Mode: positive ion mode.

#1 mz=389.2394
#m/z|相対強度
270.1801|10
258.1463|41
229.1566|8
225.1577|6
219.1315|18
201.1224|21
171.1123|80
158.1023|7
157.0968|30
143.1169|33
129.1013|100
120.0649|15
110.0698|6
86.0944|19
Likely formula C17H32N4O6 ([M+H]+, ion C17H33N4O6+). Likely class: Polypeptides. Confidence 0.99. RT = 96 s.
Peak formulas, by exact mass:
110.0698 C5H8N3+
120.0649 C4H10NO3+
129.1013 C6H13N2O+
143.1169 C7H15N2O+
157.0968 C7H13N2O2+
171.1123 C8H15N2O2+
201.1224 C9H17N2O3+
219.1315 C9H19N2O4+
225.1577 C12H21N2O2+
270.1801 C13H24N3O3+
Ranked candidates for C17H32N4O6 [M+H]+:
7% CC(C)CC(N)C(=O)NCC(=O)NC(C(=O)NC(C(=O)O)C(C)O)C(C)C (in silico)
6% CCC(C)C(N)C(=O)NCC(=O)NC(C(=O)NC(C(=O)O)C(C)O)C(C)C (in silico)
87% other

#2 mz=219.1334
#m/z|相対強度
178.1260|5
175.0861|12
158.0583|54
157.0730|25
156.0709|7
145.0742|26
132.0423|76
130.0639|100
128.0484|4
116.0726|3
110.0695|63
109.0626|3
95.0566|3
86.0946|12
Composition C9H19N2O4+; not identified further. Likely class: Carboxylic acids and derivatives. Confidence 0.98. RT = 35 s.
Peak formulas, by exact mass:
86.0946 C5H12N+
130.0639 C9H8N+ (loss of H11NO4)

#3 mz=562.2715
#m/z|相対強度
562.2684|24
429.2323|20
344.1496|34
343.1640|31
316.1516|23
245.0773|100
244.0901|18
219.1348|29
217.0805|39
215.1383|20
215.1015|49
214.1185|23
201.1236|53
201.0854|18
Likely formula C23H39N5O11 ([M+H]+, ion C23H40N5O11+). Confidence 0.98. RT = 73 s.
Peak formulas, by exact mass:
201.0854 C8H13N2O4+
201.1236 C9H17N2O3+
214.1185 C9H16N3O3+
215.1015 C9H15N2O4+
215.1383 C10H19N2O3+
217.0805 C8H13N2O5+
244.0901 C9H14N3O5+
245.0773 C9H13N2O6+
562.2684 C23H40N5O11+ precursor

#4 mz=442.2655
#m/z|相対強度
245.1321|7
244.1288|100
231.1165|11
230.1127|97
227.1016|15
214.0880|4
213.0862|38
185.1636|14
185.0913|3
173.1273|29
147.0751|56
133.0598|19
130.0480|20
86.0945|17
Likely formula C20H35N5O6 ([M+H]+, ion C20H36N5O6+). Confidence 0.95. RT = 53 s.
Peak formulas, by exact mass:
133.0598 C4H9N2O3+
147.0751 C5H11N2O3+
173.1273 C8H17N2O2+
185.1636 C10H21N2O+
213.0862 C9H13N2O4+
227.1016 C10H15N2O4+
230.1127 C9H16N3O4+
244.1288 C10H18N3O4+
Ranked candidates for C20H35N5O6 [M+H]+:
8% CCC(C)C(N)C(=O)NC(C(=O)N1CCCC1C(=O)NC(CC(N)=O)C(=O)O)C(C)C (in silico)
4% CC(C)CC(N)C(=O)NC(C(=O)N1CCCC1C(=O)NC(CC(N)=O)C(=O)O)C(C)C (in silico)
88% other

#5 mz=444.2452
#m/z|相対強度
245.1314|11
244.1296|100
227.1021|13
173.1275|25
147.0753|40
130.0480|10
Likely formula C19H33N5O7 ([M+H]+, ion C19H34N5O7+). Confidence 1.00. RT = 59 s.
Peak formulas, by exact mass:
147.0753 C5H11N2O3+
173.1275 C8H17N2O2+
227.1021 C10H15N2O4+
Ranked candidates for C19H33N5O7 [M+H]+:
13% CCC(C)C(NC(=O)C(N)CO)C(=O)N1CCCC1C(=O)NC(CCC(N)=O)C(=O)O (in silico)
6% CC(C)CC(NC(=O)C(N)CO)C(=O)N1CCCC1C(=O)NC(CCC(N)=O)C(=O)O (in silico)
81% other

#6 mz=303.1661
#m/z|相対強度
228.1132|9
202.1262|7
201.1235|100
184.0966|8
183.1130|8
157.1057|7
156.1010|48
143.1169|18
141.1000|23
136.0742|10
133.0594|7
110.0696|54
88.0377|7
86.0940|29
Likely formula C12H22N4O5 ([M+H]+, ion C12H23N4O5+). Likely class: Polypeptides. Confidence 0.97. RT = 24 s.
Peak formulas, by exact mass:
110.0696 C5H8N3+
133.0594 C4H9N2O3+
136.0742 C8H10NO+
143.1169 C7H15N2O+
156.1010 C8H14NO2+
183.1130 C9H15N2O2+
184.0966 C9H14NO3+
201.1235 C9H17N2O3+

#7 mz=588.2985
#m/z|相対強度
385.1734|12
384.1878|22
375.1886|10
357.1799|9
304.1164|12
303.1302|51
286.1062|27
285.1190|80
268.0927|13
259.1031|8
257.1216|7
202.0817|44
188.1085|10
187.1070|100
Likely formula C24H41N7O10 ([M+H]+, ion C24H42N7O10+). Likely class: Carboxylic acids and derivatives. Confidence 0.93. RT = 51 s.
Peak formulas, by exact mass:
187.1070 C8H15N2O3+
385.1734 C21H25N2O5+

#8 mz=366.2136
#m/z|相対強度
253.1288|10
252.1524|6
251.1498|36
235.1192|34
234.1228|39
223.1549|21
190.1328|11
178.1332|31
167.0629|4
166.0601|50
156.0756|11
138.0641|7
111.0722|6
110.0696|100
Likely formula C17H27N5O4 ([M+H]+, ion C17H28N5O4+). Confidence 1.00. RT = 28 s.
Peak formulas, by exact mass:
110.0696 C5H8N3+
138.0641 C6H8N3O+
156.0756 C6H10N3O2+
166.0601 C7H8N3O2+
178.1332 C10H16N3+
190.1328 C11H16N3+
223.1549 C11H19N4O+
234.1228 C12H16N3O2+
251.1498 C12H19N4O2+
253.1288 C11H17N4O3+
Ranked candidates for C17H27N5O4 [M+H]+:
47% CC(C)CC(N)C(=O)NC(Cc1cnc[nH]1)C(=O)N1CCCC1C(=O)O
11% CCC(C)C(N)C(=O)NC(Cc1cnc[nH]1)C(=O)N1CCCC1C(=O)O
42% other

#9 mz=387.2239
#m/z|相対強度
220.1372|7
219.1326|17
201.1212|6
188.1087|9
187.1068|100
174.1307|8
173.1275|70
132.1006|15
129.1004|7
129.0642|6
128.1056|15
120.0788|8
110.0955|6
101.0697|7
Likely formula C17H30N4O6 ([M+H]+, ion C17H31N4O6+). Confidence 0.98. RT = 31 s.
Peak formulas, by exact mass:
101.0697 C4H9N2O+
110.0955 C7H12N+
120.0788 C8H10N+
128.1056 C7H14NO+
129.0642 C5H9N2O2+
129.1004 C6H13N2O+
132.1006 C6H14NO2+
173.1275 C8H17N2O2+
187.1068 C8H15N2O3+
201.1212 C9H17N2O3+
219.1326 C9H19N2O4+

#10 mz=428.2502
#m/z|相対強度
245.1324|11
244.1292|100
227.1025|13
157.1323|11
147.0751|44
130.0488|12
Likely formula C19H33N5O6 ([M+H]+, ion C19H34N5O6+). Likely class: Polypeptides. Confidence 1.00. RT = 60 s.
Peak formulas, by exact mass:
130.0488 C5H8NO3+
147.0751 C5H11N2O3+
157.1323 C8H17N2O+
227.1025 C10H15N2O4+
Ranked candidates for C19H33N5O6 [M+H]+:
13% CCC(C)C(NC(=O)C(C)N)C(=O)N1CCCC1C(=O)NC(CCC(N)=O)C(=O)O (in silico)
8% CC(C)CC(NC(=O)C(C)N)C(=O)N1CCCC1C(=O)NC(CCC(N)=O)C(=O)O (in silico)
79% other

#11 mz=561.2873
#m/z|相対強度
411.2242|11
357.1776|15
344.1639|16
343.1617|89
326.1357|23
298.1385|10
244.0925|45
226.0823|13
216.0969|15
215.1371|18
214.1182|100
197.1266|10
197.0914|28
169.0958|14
Likely formula C23H40N6O10 ([M+H]+, ion C23H41N6O10+). Likely class: Carboxylic acids and derivatives. Confidence 1.00. RT = 62 s.
Peak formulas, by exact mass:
169.0958 C8H13N2O2+
197.0914 C9H13N2O3+
197.1266 C10H17N2O2+
214.1182 C9H16N3O3+
215.1371 C10H19N2O3+
216.0969 C8H14N3O4+
244.0925 C9H14N3O5+
298.1385 C13H20N3O5+
326.1357 C14H20N3O6+
343.1617 C14H23N4O6+
Ranked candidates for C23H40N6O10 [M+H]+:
15% CCC(C)C(NC(=O)C(CCC(=O)O)NC(=O)C(CC(N)=O)NC(=O)C(N)C(C)C)C(=O)NC(CO)C(=O)O (in silico)
85% other

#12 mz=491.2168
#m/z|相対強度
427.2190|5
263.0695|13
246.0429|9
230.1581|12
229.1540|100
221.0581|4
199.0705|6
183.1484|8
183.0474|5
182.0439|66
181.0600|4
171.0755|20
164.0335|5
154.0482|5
Likely formula C20H34N4O8S ([M+H]+, ion C20H35N4O8S+). Likely class: Polypeptides. Confidence 0.98. RT = 90 s.
Peak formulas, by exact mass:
154.0482 C7H8NO3+
164.0335 C8H6NO3+
171.0755 C7H11N2O3+
182.0439 C8H8NO4+
183.1484 C10H19N2O+
199.0705 C8H11N2O4+
229.1540 C11H21N2O3+
246.0429 C9H12NO5S+

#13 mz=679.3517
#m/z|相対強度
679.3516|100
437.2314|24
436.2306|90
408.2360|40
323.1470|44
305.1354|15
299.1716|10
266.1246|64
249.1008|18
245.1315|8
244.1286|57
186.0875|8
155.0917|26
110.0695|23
Likely formula C29H46N10O9 ([M+H]+, ion C29H47N10O9+). Likely class: Polypeptides. Confidence 0.99. RT = 61 s.
Peak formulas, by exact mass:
110.0695 C5H8N3+
155.0917 C6H11N4O+
249.1008 C16H13N2O+
266.1246 C11H16N5O3+
679.3516 C29H47N10O9+ precursor
Ranked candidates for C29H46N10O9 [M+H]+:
46% CC(C)CC(NC(=O)CNC(=O)C(CCC(N)=O)NC(=O)C(N)Cc1cnc[nH]1)C(=O)N1CCCC1C(=O)NC(CCC(N)=O)C(=O)O
5% CCC(C)C(NC(=O)CNC(=O)C(CCC(N)=O)NC(=O)C(N)Cc1cnc[nH]1)C(=O)N1CCCC1C(=O)NC(CCC(N)=O)C(=O)O (in silico)
49% other

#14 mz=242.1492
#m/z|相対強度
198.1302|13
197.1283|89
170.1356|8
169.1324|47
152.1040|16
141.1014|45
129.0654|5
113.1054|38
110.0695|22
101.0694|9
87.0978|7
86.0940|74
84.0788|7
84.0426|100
Likely formula C11H19N3O3 ([M+H]+, ion C11H20N3O3+). Likely class: Carboxylic acids and derivatives. Confidence 0.96. RT = 76 s.
Peak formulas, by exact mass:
84.0426 C4H6NO+
101.0694 C4H9N2O+
110.0695 C5H8N3+
113.1054 C6H13N2+
129.0654 C5H9N2O2+
141.1014 C7H13N2O+
169.1324 C9H17N2O+ (loss of C2H3NO2)
197.1283 C10H17N2O2+ (loss of CH3NO)
Ranked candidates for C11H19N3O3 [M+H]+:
51% CC(C)CC1NC(=O)C(CCC(N)=O)NC1=O
4% 3-(5-butan-2-yl-3,6-dioxopiperazin-2-yl)propanamide, CCC(C)C1NC(=O)C(CCC(N)=O)NC1=O (in silico)
45% other

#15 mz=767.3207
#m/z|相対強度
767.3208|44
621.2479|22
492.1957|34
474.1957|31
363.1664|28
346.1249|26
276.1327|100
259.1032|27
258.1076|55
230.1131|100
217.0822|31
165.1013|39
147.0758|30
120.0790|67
Likely formula C32H46N8O14 ([M+H]+, ion C32H47N8O14+). Likely class: Polypeptides. Confidence 0.96. RT = 49 s.
Peak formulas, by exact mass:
120.0790 C8H10N+
147.0758 C5H11N2O3+
165.1013 C9H13N2O+
276.1327 C14H18N3O3+
767.3208 C32H47N8O14+ precursor
Ranked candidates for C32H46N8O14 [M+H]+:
46% NC(=O)CCC(NC(=O)C(CCC(=O)O)NC(=O)C(CCC(=O)O)NC(=O)C(CO)NC(=O)C(CCC(N)=O)NC(=O)C(N)Cc1ccccc1)C(=O)O
54% other

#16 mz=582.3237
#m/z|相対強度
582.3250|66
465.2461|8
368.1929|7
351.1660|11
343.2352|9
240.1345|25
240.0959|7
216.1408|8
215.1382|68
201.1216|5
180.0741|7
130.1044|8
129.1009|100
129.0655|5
Likely formula C26H43N7O8 ([M+H]+, ion C26H44N7O8+). Likely class: Polypeptides. Confidence 0.97. RT = 53 s.
Peak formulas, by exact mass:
129.0655 C5H9N2O2+
129.1009 C6H13N2O+
201.1216 C9H17N2O3+
215.1382 C10H19N2O3+
240.0959 C10H14N3O4+
351.1660 C16H23N4O5+
368.1929 C16H26N5O5+
582.3250 C26H44N7O8+ precursor

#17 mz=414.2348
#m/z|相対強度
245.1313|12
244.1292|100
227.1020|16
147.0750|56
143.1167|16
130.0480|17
Likely formula C18H31N5O6 ([M+H]+, ion C18H32N5O6+). Likely class: Polypeptides. Confidence 1.00. RT = 68 s.
Peak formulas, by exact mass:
143.1167 C7H15N2O+
147.0750 C5H11N2O3+
227.1020 C10H15N2O4+
Ranked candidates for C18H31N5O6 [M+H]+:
11% CCC(C)C(NC(=O)CN)C(=O)N1CCCC1C(=O)NC(CCC(N)=O)C(=O)O (in silico)
5% CC(C)CC(NC(=O)CN)C(=O)N1CCCC1C(=O)NC(CCC(N)=O)C(=O)O (in silico)
84% other

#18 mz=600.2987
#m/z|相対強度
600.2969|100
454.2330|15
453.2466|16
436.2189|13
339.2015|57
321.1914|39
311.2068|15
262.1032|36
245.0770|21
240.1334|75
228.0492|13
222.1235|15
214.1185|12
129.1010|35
Likely formula C25H41N7O10 ([M+H]+, ion C25H42N7O10+). Likely class: Peptidomimetics. Confidence 0.99. RT = 37 s.
Peak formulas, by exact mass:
129.1010 C6H13N2O+
214.1185 C9H16N3O3+
222.1235 C11H16N3O2+
240.1334 C11H18N3O3+
600.2969 C25H42N7O10+ precursor
Ranked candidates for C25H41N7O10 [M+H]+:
15% CC(C)C(NC(=O)C(CCCCN)NC(=O)C1CCC(=O)N1)C(=O)NC(CC(N)=O)C(=O)NC(CCC(=O)O)C(=O)O (in silico)
85% other

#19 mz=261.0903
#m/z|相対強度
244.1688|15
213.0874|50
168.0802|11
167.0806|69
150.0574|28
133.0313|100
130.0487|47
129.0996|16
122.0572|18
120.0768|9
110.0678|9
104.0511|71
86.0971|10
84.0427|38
Likely formula C10H16N2O4S ([M+H]+, ion C10H17N2O4S+). Likely class: Carboxylic acids and derivatives. Confidence 0.82. RT = 67 s.
Peak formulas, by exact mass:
84.0427 C4H6NO+
86.0971 C5H12N+
104.0511 C4H10NS+
130.0487 C5H8NO3+
133.0313 C5H9O2S+
150.0574 C5H12NO2S+
167.0806 C8H11N2O2+ (loss of C2H6O2S)
213.0874 C9H13N2O4+ (loss of CH4S)
Ranked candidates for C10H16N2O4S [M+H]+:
37% PyroGlu-Met, CSCCC(NC(=O)C1CCC(=O)N1)C(=O)O
63% other

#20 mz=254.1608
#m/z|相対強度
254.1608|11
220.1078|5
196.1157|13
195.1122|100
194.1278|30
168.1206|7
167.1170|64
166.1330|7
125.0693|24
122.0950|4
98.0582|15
Composition C11H20N5O2+; not identified further. Likely class: Carboxylic acids and derivatives. Confidence 1.00. RT = 24 s.
Peak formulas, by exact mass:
122.0950 C8H12N+
125.0693 C6H9N2O+
166.1330 C9H16N3+ (loss of C2H4N2O2)
167.1170 C9H15N2O+ (loss of C2H5N3O)
194.1278 C10H16N3O+ (loss of CH4N2O)
195.1122 C10H15N2O2+ (loss of CH5N3)
254.1608 C11H20N5O2+ precursor

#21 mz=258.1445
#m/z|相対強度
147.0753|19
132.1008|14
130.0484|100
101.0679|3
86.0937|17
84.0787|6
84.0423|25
Composition C11H20N3O4+; not identified further. Confidence 0.94. RT = 19 s.
Peak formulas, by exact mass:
130.0484 C5H8NO3+
132.1008 C6H14NO2+
147.0753 C5H11N2O3+

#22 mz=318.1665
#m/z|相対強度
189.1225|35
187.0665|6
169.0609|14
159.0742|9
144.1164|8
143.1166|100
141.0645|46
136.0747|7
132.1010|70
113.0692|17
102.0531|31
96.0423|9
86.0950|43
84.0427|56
Likely formula C13H23N3O6 ([M+H]+, ion C13H24N3O6+). Confidence 1.00. RT = 55 s.
Peak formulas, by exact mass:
84.0427 C4H6NO+
86.0950 C5H12N+
102.0531 C4H8NO2+
113.0692 C5H9N2O+
132.1010 C6H14NO2+
136.0747 C8H10NO+
141.0645 C6H9N2O2+
143.1166 C7H15N2O+
169.0609 C7H9N2O3+
189.1225 C8H17N2O3+
Ranked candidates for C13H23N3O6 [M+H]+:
17% Glu-Gly-Leu, CC(C)CC(NC(=O)CNC(=O)C(N)CCC(=O)O)C(=O)O
4% Glu-Gly-Ile, CCC(C)C(NC(=O)CNC(=O)C(N)CCC(=O)O)C(=O)O
79% other

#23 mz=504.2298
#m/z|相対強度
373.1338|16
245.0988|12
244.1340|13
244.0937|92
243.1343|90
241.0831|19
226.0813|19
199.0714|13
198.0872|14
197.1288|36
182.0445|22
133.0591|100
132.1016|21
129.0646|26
Likely formula C20H33N5O10 ([M+H]+, ion C20H34N5O10+). Confidence 0.97. RT = 84 s.
Peak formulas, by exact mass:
129.0646 C5H9N2O2+
132.1016 C6H14NO2+
133.0591 C4H9N2O3+
197.1288 C10H17N2O2+
198.0872 C8H12N3O3+
199.0714 C8H11N2O4+
226.0813 C9H12N3O4+
243.1343 C11H19N2O4+
244.1340 C15H18NO2+
373.1338 C14H21N4O8+

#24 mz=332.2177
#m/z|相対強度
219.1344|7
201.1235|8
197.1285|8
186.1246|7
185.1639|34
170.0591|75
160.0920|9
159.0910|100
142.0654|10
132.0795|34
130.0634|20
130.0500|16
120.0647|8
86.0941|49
Likely formula C15H29N3O5 ([M+H]+, ion C15H30N3O5+). Confidence 0.95. RT = 46 s.
Peak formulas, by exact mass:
120.0647 C4H10NO3+
130.0500 C5H8NO3+
130.0634 C9H8N+
132.0795 C9H10N+
142.0654 C10H8N+
159.0910 C10H11N2+
170.0591 C11H8NO+
185.1639 C10H21N2O+
197.1285 C10H17N2O2+
201.1235 C9H17N2O3+
219.1344 C9H19N2O4+

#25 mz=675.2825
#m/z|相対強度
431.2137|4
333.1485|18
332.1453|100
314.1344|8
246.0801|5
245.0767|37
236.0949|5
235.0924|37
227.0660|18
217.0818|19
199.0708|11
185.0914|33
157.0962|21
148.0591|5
Likely formula C27H42N6O14 ([M+H]+, ion C27H43N6O14+). Likely class: Polypeptides. Confidence 0.99. RT = 89 s.
Peak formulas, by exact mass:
148.0591 C5H10NO4+
157.0962 C7H13N2O2+
185.0914 C8H13N2O3+

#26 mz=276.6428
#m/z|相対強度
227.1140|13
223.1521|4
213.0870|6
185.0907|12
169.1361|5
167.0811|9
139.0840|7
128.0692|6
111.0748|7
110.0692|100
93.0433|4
No annotation. RT = 93 s

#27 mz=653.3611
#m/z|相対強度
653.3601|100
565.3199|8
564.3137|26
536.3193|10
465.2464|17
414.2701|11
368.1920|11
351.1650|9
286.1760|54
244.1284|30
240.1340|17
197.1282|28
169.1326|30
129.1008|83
Likely formula C29H48N8O9 ([M+H]+, ion C29H49N8O9+). Likely class: Polypeptides. Confidence 0.96. RT = 57 s.
Peak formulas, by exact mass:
129.1008 C6H13N2O+
169.1326 C9H17N2O+
197.1282 C10H17N2O2+
240.1340 C11H18N3O3+
564.3137 C26H42N7O7+ (loss of C3H7NO2)
653.3601 C29H49N8O9+ precursor
Ranked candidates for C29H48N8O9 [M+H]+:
14% CC(NC(=O)C(NC(=O)C1CCCN1C(=O)C(CCCCN)NC(=O)C(CCC(N)=O)NC(=O)C1CCC(=O)N1)C(C)C)C(=O)O (in silico)
86% other

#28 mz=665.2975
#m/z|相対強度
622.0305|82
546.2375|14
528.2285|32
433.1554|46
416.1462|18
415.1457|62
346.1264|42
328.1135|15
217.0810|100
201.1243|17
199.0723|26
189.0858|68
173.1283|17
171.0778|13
Likely formula C26H44N6O14 ([M+H]+, ion C26H45N6O14+). Likely class: Polypeptides. Confidence 0.94. RT = 75 s.
Peak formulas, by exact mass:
173.1283 C8H17N2O2+
199.0723 C9H7N6+
546.2375 C22H36N5O11+

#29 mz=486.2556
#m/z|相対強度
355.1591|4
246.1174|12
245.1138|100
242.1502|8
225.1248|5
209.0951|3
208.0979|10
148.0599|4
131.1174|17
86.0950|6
Likely formula C21H35N5O8 ([M+H]+, ion C21H36N5O8+). Confidence 0.99. RT = 45 s.
Peak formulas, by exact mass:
86.0950 C5H12N+
131.1174 C6H15N2O+
245.1138 C10H17N2O5+
Ranked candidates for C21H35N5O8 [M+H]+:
10% CC(C)CC(N)C(=O)NC(CCC(N)=O)C(=O)N1CCCC1C(=O)NC(CCC(=O)O)C(=O)O (in silico)
7% CCC(C)C(N)C(=O)NC(CCC(N)=O)C(=O)N1CCCC1C(=O)NC(CCC(=O)O)C(=O)O (in silico)
83% other

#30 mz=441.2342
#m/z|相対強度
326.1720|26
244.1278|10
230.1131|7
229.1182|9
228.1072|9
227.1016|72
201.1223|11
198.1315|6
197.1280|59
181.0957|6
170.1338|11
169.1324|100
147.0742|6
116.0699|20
Likely formula C20H32N4O7 ([M+H]+, ion C20H33N4O7+). Likely class: Polypeptides. Confidence 0.97. RT = 66 s.
Peak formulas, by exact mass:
116.0699 C5H10NO2+
169.1324 C9H17N2O+
181.0957 C9H13N2O2+
197.1280 C10H17N2O2+
201.1223 C9H17N2O3+
227.1016 C10H15N2O4+
229.1182 C10H17N2O4+
230.1131 C9H16N3O4+
244.1278 C10H18N3O4+
Ranked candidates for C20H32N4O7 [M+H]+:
22% CC(C)C(NC(=O)C1CCCN1)C(=O)NC(CCC(=O)O)C(=O)N1CCCC1C(=O)O (in silico)
78% other

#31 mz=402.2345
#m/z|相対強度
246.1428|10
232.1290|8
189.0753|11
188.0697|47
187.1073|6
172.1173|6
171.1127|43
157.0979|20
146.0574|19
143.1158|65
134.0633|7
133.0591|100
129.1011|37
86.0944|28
Likely formula C17H31N5O6 ([M+H]+, ion C17H32N5O6+). Likely class: Polypeptides. Confidence 0.98. RT = 63 s.
Peak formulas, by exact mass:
129.1011 C6H13N2O+
133.0591 C4H9N2O3+
171.1127 C8H15N2O2+
187.1073 C8H15N2O3+
188.0697 C11H10NO2+
232.1290 C9H18N3O4+
246.1428 C10H20N3O4+

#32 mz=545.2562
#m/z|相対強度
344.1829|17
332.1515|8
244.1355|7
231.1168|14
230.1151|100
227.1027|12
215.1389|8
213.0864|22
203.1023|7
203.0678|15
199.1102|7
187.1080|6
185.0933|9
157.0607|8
Unassigned. RT = 75 s

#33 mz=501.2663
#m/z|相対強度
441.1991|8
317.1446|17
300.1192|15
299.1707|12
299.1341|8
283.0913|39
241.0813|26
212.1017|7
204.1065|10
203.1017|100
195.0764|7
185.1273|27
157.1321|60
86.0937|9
Likely formula C21H36N6O8 ([M+H]+, ion C21H37N6O8+). Likely class: Polypeptides. Confidence 0.99. RT = 40 s.
Peak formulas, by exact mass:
157.1321 C8H17N2O+
185.1273 C9H17N2O2+
195.0764 C9H11N2O3+
212.1017 C9H14N3O3+
283.0913 C12H15N2O6+
299.1341 C12H19N4O5+
317.1446 C12H21N4O6+
441.1991 C19H29N4O8+ (loss of C2H8N2)
Ranked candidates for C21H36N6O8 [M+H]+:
7% CC(C)CC(NC(=O)C(C)N)C(=O)NC(CC(N)=O)C(=O)N1CCCC1C(=O)NC(CO)C(=O)O (in silico)
4% CCC(C)C(NC(=O)C(C)N)C(=O)NC(CC(N)=O)C(=O)N1CCCC1C(=O)NC(CO)C(=O)O (in silico)
89% other

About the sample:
Source: Staphylococcus aureus
Acquired on: impact
Method: positive polarity, MS2
Time: 1.50 h
Strain: D592
Medium: CA-MHB
Data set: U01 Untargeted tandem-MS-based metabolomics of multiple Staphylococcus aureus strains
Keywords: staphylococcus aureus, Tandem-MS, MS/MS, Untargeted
